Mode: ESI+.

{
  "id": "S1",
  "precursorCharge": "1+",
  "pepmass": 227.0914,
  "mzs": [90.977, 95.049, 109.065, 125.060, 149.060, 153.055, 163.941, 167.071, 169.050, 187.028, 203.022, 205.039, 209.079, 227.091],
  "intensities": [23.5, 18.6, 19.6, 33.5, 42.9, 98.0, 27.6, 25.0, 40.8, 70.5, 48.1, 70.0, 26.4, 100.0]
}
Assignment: Main product ions: 169.050 C8H9O4+, 167.071 C9H11O3+, 153.055 C8H9O3+, 149.060 C9H9O2+, 125.060 C7H9O2+, 109.065 C7H9O+. Likely formula C11H14O5 ([M+H]+, ion C11H15O5+). Estimated probability 0.93. tR 1.0 min.
Possible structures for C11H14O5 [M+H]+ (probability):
  2,6-dimethoxy-1-acetonylquinol, COC1=CC(=O)C=C(OC)C1(O)CC(C)=O 0.18
  (2'-oxodelitpyrone A, CCC(=O)C(O)c1c(OC)cc(=O)oc1C 0.06
  other 0.76

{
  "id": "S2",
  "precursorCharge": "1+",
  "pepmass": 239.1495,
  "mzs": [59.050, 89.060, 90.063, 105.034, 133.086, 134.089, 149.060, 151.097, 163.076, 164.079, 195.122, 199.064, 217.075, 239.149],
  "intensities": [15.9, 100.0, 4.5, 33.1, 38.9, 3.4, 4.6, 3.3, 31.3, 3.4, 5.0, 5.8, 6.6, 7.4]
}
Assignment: Fragments: 133.086 C6H13O3+, 105.034 C7H5O+, 89.060 C4H9O2+. The ion is C10H23O6+. Class: Organooxygen compounds. May be an in-source fragment. Estimated probability 1.00. tR 1.0 min.

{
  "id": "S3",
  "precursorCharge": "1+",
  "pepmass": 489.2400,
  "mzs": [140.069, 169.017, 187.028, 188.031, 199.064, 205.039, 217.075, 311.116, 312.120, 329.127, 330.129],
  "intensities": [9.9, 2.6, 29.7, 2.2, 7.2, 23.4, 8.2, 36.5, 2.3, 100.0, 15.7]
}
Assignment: No confident match or formula. tR 1.0 min.

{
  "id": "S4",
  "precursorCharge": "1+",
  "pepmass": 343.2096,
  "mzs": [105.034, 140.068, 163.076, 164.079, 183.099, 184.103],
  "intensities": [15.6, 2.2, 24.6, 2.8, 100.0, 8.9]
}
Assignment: Main product ions: 183.099 C8H16NaO3+, 163.076 C10H11O2+, 105.034 C7H5O+. The ion is C16H32NaO6+. Estimated probability 0.97. tR 1.0 min.

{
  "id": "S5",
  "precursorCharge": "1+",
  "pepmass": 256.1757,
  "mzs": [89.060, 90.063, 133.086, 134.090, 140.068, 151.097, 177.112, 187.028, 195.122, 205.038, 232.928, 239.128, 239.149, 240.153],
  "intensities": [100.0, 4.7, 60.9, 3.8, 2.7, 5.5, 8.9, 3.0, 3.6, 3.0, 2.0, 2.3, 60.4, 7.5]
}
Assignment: Main product ions: 239.149 C10H23O6+, 133.086 C6H13O3+, 89.060 C4H9O2+. [M+NH4]+ of C10H22O6: pentaethylene glycol, OCCOCCOCCOCCOCCO. Class: Organooxygen compounds. Estimated probability 0.90. tR 1.1 min.
Possible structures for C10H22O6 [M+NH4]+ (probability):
  pentaethylene glycol, OCCOCCOCCOCCOCCO 0.90
  other 0.10

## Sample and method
Source: Homo sapiens
Instrument: Q Exactive
Time: day 6
Extract: ethanol-water (9:1)
Material: arm skin swab
Method: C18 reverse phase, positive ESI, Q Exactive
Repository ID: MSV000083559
